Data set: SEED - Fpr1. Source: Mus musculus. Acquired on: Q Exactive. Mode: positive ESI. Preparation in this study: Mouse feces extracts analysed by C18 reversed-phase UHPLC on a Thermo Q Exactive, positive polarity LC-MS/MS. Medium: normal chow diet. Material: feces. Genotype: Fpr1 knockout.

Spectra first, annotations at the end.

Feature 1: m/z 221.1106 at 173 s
strong (>30%): 221.111 [precursor]
medium (5-30%): 90.037 [C3H8NS+ loss of C9H9N] 90.977
weak (<5%): 58.066 [C3H8N+ loss of C9H9NS] 119.049 147.091 [C9H11N2+ loss of C3H6S] 164.053 [C9H10NS+ loss of C3H7N] 174.985 178.122 198.001
Feature 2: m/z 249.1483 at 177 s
strong (>30%): 163.112 [C11H15O+ loss of C4H6O2] 189.127 [C13H17O+ loss of C2H4O2] 203.143 [C14H19O+ loss of CH2O2] 231.138 [C15H19O2+ loss of H2O]
medium (5-30%): 105.070 [C8H9+ loss of C7H12O3] 107.086 [C8H11+ loss of C7H10O3] 119.086 [C9H11+ loss of C6H10O3] 145.101 [C11H13+ loss of C4H8O3] 185.132 [C14H17+ loss of CH2O2 + H2O] 249.148 [precursor]
Feature 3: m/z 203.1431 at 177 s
strong (>30%): 119.086 [C9H11+ loss of C5H8O] 159.117 [C12H15+ loss of C2H4O]
medium (5-30%): 139.982 158.078 160.120 203.143 [precursor]
weak (<5%): 120.089 144.093
Feature 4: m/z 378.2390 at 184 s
strong (>30%): 72.081 [C4H10N+] 86.097 [C5H12N+] 120.080 [C8H10N+] 185.165 [C10H21N2O+ loss of C10H11NO3]
medium (5-30%): 70.065 [C4H8N+] 93.070 [C7H9+] 116.070 [C5H10NO2+] 213.159 [C11H21N2O2+ loss of C9H11NO2] 273.907 352.241
Feature 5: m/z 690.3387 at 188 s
strong (>30%): 213.123 [C10H17N2O3+]
medium (5-30%): 70.065 [C4H8N+] 116.071 [C5H10NO2+] 311.105 [C14H19N2O4S+] 329.117
weak (<5%): 212.074 [C10H14NO2S+]

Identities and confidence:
1 (221.1106): Xylazine, Cc1cccc(C)c1NC1=NCCCS1; C12H16N2S, [M+H]+. No standard was run. Likely class: Benzene and substituted derivatives.
Chance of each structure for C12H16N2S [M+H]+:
  Xylazine, Cc1cccc(C)c1NC1=NCCCS1, p=92%
  other, p=8%
2 (249.1483): The ion is C15H21O3+. Likely class: Prenol lipids.
3 (203.1431): The ion is C14H19O+.
4 (378.2390): Ion C20H32N3O4+, likely [M+H]+ of C20H31N3O4; structure open. Likely class: Polypeptides.
Chance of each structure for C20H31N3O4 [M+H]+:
  Ile-Val-Phe, CCC(C)C(N)C(=O)NC(C(=O)NC(Cc1ccccc1)C(=O)O)C(C)C, p=44%
  Leu-Val-Phe, CC(C)CC(N)C(=O)NC(C(=O)NC(Cc1ccccc1)C(=O)O)C(C)C, p=4%
  Val-Ile-Phe, CCC(C)C(NC(=O)C(N)C(C)C)C(=O)NC(Cc1ccccc1)C(=O)O, p=3%
  other, p=49%
5 (690.3387): The ion is C30H52N5O11S+.
